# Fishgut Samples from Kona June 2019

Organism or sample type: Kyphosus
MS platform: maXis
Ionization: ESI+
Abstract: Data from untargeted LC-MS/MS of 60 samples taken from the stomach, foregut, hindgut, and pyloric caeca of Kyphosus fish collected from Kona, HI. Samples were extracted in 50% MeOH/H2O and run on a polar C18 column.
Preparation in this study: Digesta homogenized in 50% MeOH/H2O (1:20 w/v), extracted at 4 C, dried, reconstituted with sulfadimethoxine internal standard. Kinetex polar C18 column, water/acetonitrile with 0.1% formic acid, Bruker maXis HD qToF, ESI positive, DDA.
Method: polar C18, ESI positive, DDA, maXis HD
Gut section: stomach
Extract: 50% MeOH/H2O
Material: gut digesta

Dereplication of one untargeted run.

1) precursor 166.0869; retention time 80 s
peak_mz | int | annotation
84.9599 | 875 | 
91.0539 | 1027 | C7H7+ benzyl/tropylium
93.0694 | 589 | C7H9+ (piece *Cc1ccccc1)
103.0542 | 8710 | C8H7+ (CH5NO2 lost)
104.0578 | 822 | 
105.0449 | 437 | 
119.0755 | 402 | 
120.0812 | 9999 | C8H10N+ phenylalanine immonium
121.0844 | 586 | 
ID: Neutral formula C9H11NO2 ([M+H]+); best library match Phenylalanine, SMILES OC(=O)C(N)Cc1ccccc1.

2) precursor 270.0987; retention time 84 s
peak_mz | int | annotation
129.1034 | 395 | 
158.0720 | 778 | C9H8N3+ (C4H4N2O2 lost)
172.0875 | 341 | C10H10N3+ (C3H2N2O2 lost)
183.0669 | 295 | C10H7N4+ (C3H5NO2 lost)
184.0753 | 1053 | 
199.0976 | 4401 | C11H11N4+ (C2HNO2 lost)
200.1002 | 406 | 
227.0925 | 1586 | C12H11N4O+ (HNCO lost)
270.0995 | 9999 | C13H12N5O2+ (precursor)
ID: C13H12N5O2+; most likely C13H11N5O2 as [M+H]+. No structure assigned. (p = 0.95).
Ranked candidates for C13H11N5O2 [M+H]+: Cn1c(=O)[nH]c(=O)c2c1nc1n2Cc2ccccc2N1 (in silico) 6%; Cn1c(=O)[nH]c(=O)c2c1nc1n(C)c3ccccc3n21 (in silico) 6%; O=c1[nH]cc(-c2cc(C3CC3)c3nccn3n2)c(=O)[nH]1 4%; something else 84%

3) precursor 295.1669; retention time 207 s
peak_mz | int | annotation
86.0962 | 428 | C5H12N+
91.0542 | 1109 | C7H7+
119.0493 | 1961 | C8H7O+ (C7H16N2O3 lost)
129.1032 | 652 | C6H13N2O+ (C9H10O3 lost)
136.0759 | 9999 | C8H10NO+ (C7H13NO3 lost)
137.0804 | 702 | 
ID: H-Tyr-Leu-OH, CC(C)CC(NC(=O)C(N)Cc1ccc(O)cc1)C(=O)O or a close isomer (C15H22N2O4, [M+H]+). (p = 0.95).
Ranked candidates for C15H22N2O4 [M+H]+: H-Tyr-Leu-OH, CC(C)CC(NC(=O)C(N)Cc1ccc(O)cc1)C(=O)O 40%; H-Tyr-Ile-OH, CCC(C)C(NC(=O)C(N)Cc1ccc(O)cc1)C(=O)O 9%; something else 51%

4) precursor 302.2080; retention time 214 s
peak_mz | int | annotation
84.0448 | 680 | C4H6NO+
86.0969 | 3449 | C5H12N+
110.0713 | 635 | C5H8N3+ (C9H20O4 lost)
120.0807 | 886 | C8H10N+ (C6H18N2O4 lost)
129.1030 | 1257 | C6H13N2O+ (C8H15NO3 lost)
132.1018 | 2441 | C6H14NO2+ (C8H14N2O2 lost)
143.1186 | 9999 | C7H15N2O+ (C7H13NO3 lost)
144.1216 | 875 | 
203.1384 | 719 | 
231.1721 | 667 | 
ID: C14H28N3O4+; most likely C14H27N3O4 as [M+H]+. No structure assigned. (p = 0.95).
Ranked candidates for C14H27N3O4 [M+H]+: Ala-Val-Leu, CC(C)CC(NC(=O)C(NC(=O)C(C)N)C(C)C)C(=O)O 9%; Ala-Val-Ile, CCC(C)C(NC(=O)C(NC(=O)C(C)N)C(C)C)C(=O)O 6%; something else 85%

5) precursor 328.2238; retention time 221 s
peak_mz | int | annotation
86.0966 | 1086 | C5H12N+
91.0543 | 449 | C7H7+
119.0488 | 623 | C8H7O+
120.0818 | 1040 | C8H10N+
129.1031 | 640 | C6H13N2O+ (C10H17NO3 lost)
136.0767 | 3293 | C8H10NO+ (C8H20N2O3 lost)
169.1339 | 9999 | C9H17N2O+ (C7H13NO3 lost)
170.1377 | 1066 | 
197.1285 | 832 | C10H17N2O2+ (C6H13NO2 lost)
231.1716 | 1103 | C11H23N2O3+ (C5H7NO lost)
ID: C16H30N3O4+; most likely C16H29N3O4 as [M+H]+. No structure assigned. (p = 0.99)

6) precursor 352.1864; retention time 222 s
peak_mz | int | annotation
86.0968 | 775 | C5H12N+
91.0542 | 785 | C7H7+
119.0489 | 681 | C8H7O+
120.0814 | 2531 | C8H10N+
132.1026 | 747 | C6H14NO2+
136.0758 | 9999 | C8H10NO+
137.0793 | 1089 | 
159.1130 | 1565 | C7H15N2O2+ (C10H11NO3 lost)
166.0860 | 2646 | C9H12NO2+ (C8H14N2O3 lost)
253.1198 | 713 | C12H17N2O4+ (C5H9NO lost)
ID: C17H26N3O5+; most likely C17H25N3O5 as [M+H]+. No structure assigned. (p = 0.98)

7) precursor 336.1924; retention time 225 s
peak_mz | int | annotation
86.0967 | 1316 | C5H12N+
104.0539 | 1460 | 
120.0807 | 7812 | C8H10N+
129.1030 | 1210 | C6H13N2O+
130.0667 | 1500 | 
132.1019 | 1586 | C6H14NO2+
143.1181 | 9999 | C7H15N2O+ (C10H11NO3 lost)
166.0875 | 6342 | C9H12NO2+ (C8H14N2O2 lost)
175.0895 | 1950 | 
237.1241 | 1500 | C12H17N2O3+ (C5H9NO lost)
ID: C17H26N3O4+; most likely C17H25N3O4 as [M+H]+. No structure assigned. (p = 0.94).
Ranked candidates for C17H25N3O4 [M+H]+: Gly-Leu-Phe, CC(C)CC(NC(=O)CN)C(=O)NC(Cc1ccccc1)C(=O)O 19%; Leu-Gly-Phe, CC(C)CC(N)C(=O)NCC(=O)NC(Cc1ccccc1)C(=O)O 5%; Val-Ala-Phe, CC(NC(=O)C(N)C(C)C)C(=O)NC(Cc1ccccc1)C(=O)O 4%; something else 72%

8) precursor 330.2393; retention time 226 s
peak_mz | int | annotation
86.0968 | 2868 | C5H12N+
120.0817 | 1049 | 
129.1028 | 1056 | C6H13N2O+
132.1011 | 1495 | 
171.1489 | 9999 | C9H19N2O+ (C7H13NO3 lost)
172.1515 | 889 | 
173.1273 | 1666 | 
185.1654 | 1129 | C10H21N2O+ (C6H11NO3 lost)
199.1445 | 1341 | 
231.1708 | 1503 | C11H23N2O3+ (C5H9NO lost)
ID: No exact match. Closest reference: ValylIsoleucine, CCC(C)C(NC(=O)C(N)C(C)C)C(=O)O ([M+H]+ 231.1703), shifted by +99.0684 (+C5H9NO). Formula C16H31N3O4, [M+H]+. The scaffold is a hypothesis.

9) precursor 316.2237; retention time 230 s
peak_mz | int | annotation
86.0967 | 9999 | C5H12N+
87.1002 | 425 | 
120.0814 | 687 | C8H10N+ (C7H20N2O4 lost)
132.1019 | 2868 | C6H14NO2+ (C9H16N2O2 lost)
157.1342 | 3723 | C8H17N2O+ (C7H13NO3 lost)
185.1292 | 531 | C9H17N2O2+ (C6H13NO2 lost)
203.1391 | 1180 | C9H19N2O3+ (C6H11NO lost)
ID: C15H30N3O4+; most likely C15H29N3O4 as [M+H]+. No structure assigned. (p = 0.98).
Ranked candidates for C15H29N3O4 [M+H]+: Leu-Ala-Leu, CC(C)CC(N)C(=O)NC(C)C(=O)NC(CC(C)C)C(=O)O 13%; something else 87%

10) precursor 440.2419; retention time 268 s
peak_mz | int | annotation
86.0973 | 906 | C5H12N+
104.1067 | 2707 | C5H14NO+
125.0021 | 973 | 
184.0738 | 9999 | C5H15NO4P+
185.0793 | 638 | 
249.0804 | 1066 | 
257.1783 | 803 | 
267.1182 | 484 | 
422.2297 | 752 | C19H37NO7P+ (H2O lost)
440.2440 | 1390 | C19H39NO8P+ (precursor)
ID: Lipid PC 11:0 (C19H38NO8P, [M+H]+); chains and positions are not fixed. (p = 0.95)

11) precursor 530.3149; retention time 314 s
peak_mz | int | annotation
138.0224 | 1599 | C3H8NO3S+
156.0330 | 9999 | C3H10NO4S+
161.1323 | 754 | C12H17+
201.1641 | 1715 | C15H21+
215.1810 | 1319 | 
238.0748 | 1337 | C8H16NO5S+
321.2580 | 1108 | C24H33+
339.2675 | 2319 | 
494.2938 | 6645 | C27H44NO5S+ (2 H2O lost)
495.2972 | 2086 | 
ID: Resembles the [M+H]+ spectrum of a known compound (CC(CCC(=O)NC(CCS(=O)(=O)O)C(=O)O)C1CCC2C3C(O)CC4CC(O)CCC4(C)C3CCC12C, m/z 558.3095); the precursor differs by -CO. Likely C27H47NO7S, observed as [M+H]+.

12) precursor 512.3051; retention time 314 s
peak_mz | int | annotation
133.1011 | 956 | C10H13+
138.0220 | 1660 | C3H8NO3S+
140.0386 | 1202 | C3H10NO3S+
156.0327 | 9999 | C3H10NO4S+
161.1334 | 1236 | C12H17+
175.1484 | 1141 | C13H19+
201.1651 | 1926 | C15H21+
321.2584 | 1188 | C24H33+ (C3H13NO6S lost)
339.2685 | 2186 | C24H35O+ (C3H11NO5S lost)
494.2981 | 3730 | 
ID: Composition C27H46NO6S+; not identified further. (p = 0.99)

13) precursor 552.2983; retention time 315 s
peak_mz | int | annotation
160.0035 | 782 | 
178.0149 | 9999 | C3H9NNaO4S+
180.0125 | 497 | 
473.3228 | 759 | C27H46NaO5+ (HNO2S lost)
498.2648 | 1871 | 
499.2650 | 511 | 
516.2742 | 6430 | 
517.2815 | 1774 | 
534.2855 | 2079 | C27H45NNaO6S+ (H2O lost)
552.2939 | 550 | C27H47NNaO7S+ (precursor)
ID: C27H47NNaO7S+; most likely C27H47NO7S as [M+Na]+. No structure assigned. (p = 0.98).
Ranked candidates for C27H47NO7S [M+Na]+: CC(CCC(=O)NC(CO)CS(=O)(=O)O)C1CCC2C3CCC4CC(O)CCC4(C)C3CC(O)C12C 30%; CC(CCC(=O)NC(CO)CS(=O)(=O)O)C1CCC2C3C(O)CC4CC(O)CCC4(C)C3CCC12C (in silico) 11%; something else 59%

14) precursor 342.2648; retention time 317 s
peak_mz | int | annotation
85.0286 | 9999 | C4H5O2+
86.0325 | 620 | 
107.0855 | 423 | C8H11+
144.1024 | 1175 | C7H14NO2+ (C12H22O2 lost)
157.0499 | 1938 | C7H9O4+ (C12H27N lost)
181.1578 | 964 | 
283.1910 | 2307 | C16H27O4+ (C3H9N lost)
342.2639 | 2464 | C19H36NO4+ (precursor)
ID: [M+H]+ of CAR 12:1, C19H35NO4 (rule-based lipid annotation).

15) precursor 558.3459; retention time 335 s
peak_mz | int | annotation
126.0219 | 1722 | C2H8NO3S+
145.1019 | 1399 | C11H13+
227.1798 | 1127 | C17H23+
241.1952 | 1247 | C18H25+
250.1118 | 1001 | 
253.1962 | 1054 | C19H25+
379.3004 | 3811 | C27H39O+ (C2H13NO6S lost)
380.3045 | 974 | 
504.3137 | 9999 | C29H46NO4S+ (3 H2O lost)
505.3181 | 3315 | 
ID: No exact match. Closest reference: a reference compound, CC(CC(=O)NCCS(=O)(=O)O)C1CCC2C3C(O)CC4CC(O)CCC4(C)C3CC(O)C12C ([M+H]+ 502.2833), shifted by +56.0626 (+C4H8). Likely C29H51NO7S, observed as [M+H]+. Treat the relationship as a lead only.

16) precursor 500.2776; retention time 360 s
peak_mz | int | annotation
93.0703 | 1825 | C7H9+
105.0701 | 1919 | C8H9+
119.0845 | 1844 | 
131.0851 | 1860 | C10H11+
133.1013 | 2394 | C10H13+
145.1011 | 1993 | C11H13+
159.1180 | 1963 | C12H15+
359.2592 | 9999 | C23H35O3+ (C2H8NO4P lost)
360.2603 | 3122 | 
497.3667 | 1849 | 
ID: LPE 20:5, C25H42NO7P, [M+H]+; lysophosphatidylethanolamine by its class-specific fragments.

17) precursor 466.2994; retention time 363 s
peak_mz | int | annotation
107.0858 | 2051 | C8H11+
121.1015 | 1842 | C9H13+
126.0218 | 9999 | C2H8NO3S+
135.1170 | 2712 | C10H15+
149.1315 | 2024 | 
177.1278 | 1682 | C12H17O+
208.0641 | 1687 | C7H14NO4S+
323.2729 | 3005 | C24H35+ (C2H9NO4S lost)
341.2834 | 3254 | C24H37O+ (C2H7NO3S lost)
466.2979 | 4428 | C26H44NO4S+ (precursor)
ID: Composition C26H44NO4S+; not identified further. (p = 1.00)

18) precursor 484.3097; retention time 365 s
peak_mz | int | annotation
126.0221 | 9999 | C2H8NO3S+
135.1167 | 1755 | C10H15+
149.1334 | 1953 | C11H17+
177.1278 | 1573 | C12H17O+
184.0741 | 1601 | 
208.0639 | 1601 | C7H14NO4S+ (piece *C(C)CCC(=O)NCCS(=O)(=O)O)
323.2741 | 4377 | C24H35+ (C2H11NO5S lost)
341.2854 | 4899 | C24H37O+ (C2H9NO4S lost)
466.2993 | 6855 | C26H44NO4S+ (H2O lost)
467.3013 | 2253 | 
ID: Taurolithocholic acid, C26H45NO5S, [M+H]+, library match (level 2). SMILES CC(CCC(=O)NCCS(=O)(=O)O)C1CCC2C3CCC4CC(O)CCC4(C)C3CCC12C

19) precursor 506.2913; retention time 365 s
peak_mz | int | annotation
148.0046 | 9999 | C2H7NNaO3S+
149.9997 | 553 | C5H5NNaOS+
488.2803 | 7387 | C26H43NNaO4S+ (H2O lost)
489.2838 | 2347 | 
490.2821 | 453 | 
ID: C26H45NNaO5S+; most likely C26H45NO5S as [M+Na]+. No structure assigned. (p = 1.00).
Ranked candidates for C26H45NO5S [M+Na]+: CC(CCC(=O)NCCS(=O)(=O)O)C1CCC2C3C(O)CC4CCCCC4(C)C3CCC12C 8%; CC(CCC(=O)NCCS(=O)(=O)O)C1CCC2C3CCC4CC(O)CCC4(C)C3CC(C)C12 4%; something else 88%

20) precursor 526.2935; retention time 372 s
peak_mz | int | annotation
91.0550 | 904 | C7H7+
93.0699 | 825 | C7H9+
95.0858 | 823 | C7H11+
105.0702 | 922 | C8H9+
119.0853 | 1162 | C9H11+
131.0857 | 1014 | C10H11+
385.2742 | 9999 | C25H37O3+ (C2H8NO4P lost)
386.2765 | 2890 | 
523.3824 | 6821 | 
524.3843 | 2086 | 
ID: [M+H]+ of LPE 22:6, C27H44NO7P (rule-based lipid annotation).

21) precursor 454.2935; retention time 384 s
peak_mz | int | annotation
109.1015 | 498 | C8H13+
282.2816 | 1875 | 
283.2843 | 467 | 
313.2747 | 9999 | C19H37O3+ (C2H8NO4P lost)
314.2770 | 3078 | 
ID: Level 3: LPE 16:0 | C21H44NO7P | [M+H]+.

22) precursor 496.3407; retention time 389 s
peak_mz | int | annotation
86.0967 | 507 | C5H12N+
104.1073 | 2406 | C5H14NO+
125.0001 | 733 | C2H6O4P+
184.0738 | 9999 | C5H15NO4P+
185.0770 | 619 | 
236.1502 | 1057 | 
478.3291 | 441 | C24H49NO6P+ (H2O lost)
496.3401 | 1197 | C24H51NO7P+ (precursor)
ID: [M+H]+ of LPC 16:0, C24H50NO7P (rule-based lipid annotation).

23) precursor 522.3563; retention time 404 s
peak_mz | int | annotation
104.1068 | 1799 | C5H14NO+
125.0009 | 713 | C2H6O4P+
184.0737 | 9999 | C5H15NO4P+
185.0754 | 1098 | 
236.1486 | 6279 | 
339.2898 | 927 | C21H39O3+ (C5H14NO4P lost)
504.3560 | 508 | 
506.3813 | 560 | 
522.3604 | 2037 | C26H53NO7P+ (precursor)
ID: lysophosphatidylcholine; LPC 18:1; C26H52NO7P; [M+H]+.

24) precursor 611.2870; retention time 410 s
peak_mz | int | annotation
465.2312 | 553 | 
466.2346 | 453 | C26H32N3O5+ (C9H7NO lost)
494.2677 | 567 | 
538.2582 | 2705 | 
539.2602 | 1153 | 
551.2646 | 417 | C33H35N4O4+ (C2H4O2 lost)
565.2823 | 666 | C34H37N4O4+ (CH2O2 lost)
567.2968 | 2946 | C34H39N4O4+ (CO2 lost)
568.3002 | 1167 | 
611.2870 | 9999 | C35H39N4O6+ (precursor)
ID: C35H39N4O6+; most likely C35H38N4O6 as [M+H]+. No structure assigned. (p = 0.96)

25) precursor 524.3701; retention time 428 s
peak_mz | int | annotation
86.0970 | 450 | C5H12N+
104.1068 | 1966 | C5H14NO+
124.9989 | 490 | 
184.0739 | 9999 | C5H15NO4P+
185.0733 | 441 | 
236.1489 | 1059 | 
341.3067 | 765 | C21H41O3+ (C5H14NO4P lost)
506.3605 | 417 | C26H53NO6P+ (H2O lost)
524.3707 | 1355 | C26H55NO7P+ (precursor)
ID: Fragments are those of a lysophosphatidylcholine. Mass fits LPC 18:0, C26H54NO7P, as [M+H]+.

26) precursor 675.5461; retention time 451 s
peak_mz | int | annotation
184.0736 | 9999 | C5H15NO4P+
185.0781 | 718 | 
390.2486 | 552 | 
443.2768 | 579 | 
451.3045 | 1075 | 
ID: [M+H]+ of SM 32:1;O2, C37H75N2O6P (rule-based lipid annotation).

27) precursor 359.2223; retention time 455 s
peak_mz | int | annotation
105.0705 | 4143 | C8H9+
119.0857 | 8510 | C9H11+
133.1016 | 9687 | C10H13+
145.1013 | 4392 | C11H13+
147.1177 | 8656 | C11H15+
159.1176 | 4013 | C12H15+
161.1328 | 7729 | C12H17+ (C10H14O4 lost)
171.1161 | 3503 | 
173.1328 | 3693 | C13H17+ (C9H14O4 lost)
175.1482 | 9999 | C13H19+ (C9H12O4 lost)
ID: Composition C22H31O4+; not identified further. (p = 1.00)

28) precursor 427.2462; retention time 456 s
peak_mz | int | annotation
121.1012 | 3405 | C9H13+
133.1012 | 3513 | C10H13+
145.1024 | 3689 | C11H13+
147.1166 | 3659 | C11H15+
159.1164 | 3454 | C12H15+
163.1121 | 6220 | C11H15O+
267.2107 | 3178 | C20H27+ (C4H9NaO5 lost)
285.2218 | 8417 | C20H29O+ (C4H7NaO4 lost)
307.2035 | 7114 | C20H28NaO+ (C4H8O4 lost)
367.2242 | 9999 | C22H32NaO3+ (C2H4O2 lost)
ID: C24H36NaO5+; most likely C24H36O5 as [M+Na]+. No structure assigned. Class: Prenol lipids. (p = 0.97)

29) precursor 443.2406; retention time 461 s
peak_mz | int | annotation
119.0874 | 571 | 
157.1001 | 778 | 
183.1163 | 604 | C14H15+
189.1291 | 858 | 
199.1496 | 620 | 
295.2039 | 1362 | C19H28NaO+ (C5H8O5 lost)
323.1985 | 9999 | C20H28NaO2+ (C4H8O4 lost)
324.2010 | 2639 | 
383.2189 | 4675 | C22H32NaO4+ (C2H4O2 lost)
384.2244 | 1712 | 
ID: C24H36NaO6+; most likely C24H36O6 as [M+Na]+. No structure assigned. (p = 0.92)

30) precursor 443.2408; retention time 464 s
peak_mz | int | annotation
157.1020 | 430 | C12H13+
241.1591 | 508 | C17H21O+
283.2053 | 452 | C20H27O+ (C4H9NaO5 lost)
295.2041 | 1993 | C19H28NaO+ (C5H8O5 lost)
296.2085 | 455 | 
301.2195 | 657 | 
323.1988 | 9999 | C20H28NaO2+ (C4H8O4 lost)
324.2014 | 2187 | 
383.2197 | 5190 | C22H32NaO4+ (C2H4O2 lost)
384.2229 | 1393 | 
ID: C24H36NaO6+; most likely C24H36O6 as [M+Na]+. No structure assigned. (p = 0.94)

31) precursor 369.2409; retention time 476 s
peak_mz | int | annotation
93.0703 | 4130 | C7H9+
107.0854 | 3591 | C8H11+
119.0866 | 4477 | C9H11+
133.1018 | 4533 | C10H13+
145.1003 | 3437 | 
147.1181 | 4711 | C11H15+
157.1022 | 3139 | C12H13+
159.1171 | 3808 | C12H15+
161.1315 | 5590 | 
309.2192 | 9999 | C20H30NaO+ (C2H4O2 lost)
ID: C22H34NaO3+; most likely C22H34O3 as [M+Na]+. No structure assigned. (p = 0.98)

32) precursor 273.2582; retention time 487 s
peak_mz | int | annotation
81.0708 | 2658 | C6H9+ (C14H24 lost)
93.0697 | 4216 | C7H9+ (C13H24 lost)
95.0854 | 3100 | C7H11+ (C13H22 lost)
107.0856 | 4387 | C8H11+ (C12H22 lost)
109.1014 | 3012 | C8H13+ (C12H20 lost)
119.0864 | 2539 | C9H11+ (C11H22 lost)
121.1016 | 5463 | C9H13+ (C11H20 lost)
133.1008 | 2793 | C10H13+ (C10H20 lost)
149.1327 | 9999 | C11H17+ (C9H16 lost)
161.1330 | 2954 | C12H17+ (C8H16 lost)
ID: Composition C20H33+; not identified further. (p = 1.00)

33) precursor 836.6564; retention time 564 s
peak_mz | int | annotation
184.0731 | 946 | C5H15NO4P+
252.2700 | 453 | C17H34N+
264.2690 | 635 | C18H34N+
265.2725 | 221 | 
282.2808 | 554 | C18H36NO+
642.6221 | 404 | C43H80NO2+ (C6H11O5P lost)
653.6204 | 241 | 
654.6163 | 212 | 
778.6066 | 265 | 
836.6588 | 9999 | C49H91NO7P+ (precursor)
ID: Precursor ion composition C49H91NO7P+; no structure assigned.

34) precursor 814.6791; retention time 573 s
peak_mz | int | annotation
184.0741 | 4697 | C9H12O4+•
252.2696 | 1299 | 
264.2697 | 9999 | C18H34N+
265.2735 | 1428 | 
282.2817 | 1184 | 
604.6024 | 1116 | C40H78NO2+
616.6027 | 3444 | 
617.6072 | 1546 | 
634.6135 | 2207 | C41H80NO3+ (C6H12O6 lost)
796.6658 | 1538 | 
ID: C47H91NO9, [M+H]+: HexCer 41:1;O3 or an isomer (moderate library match).
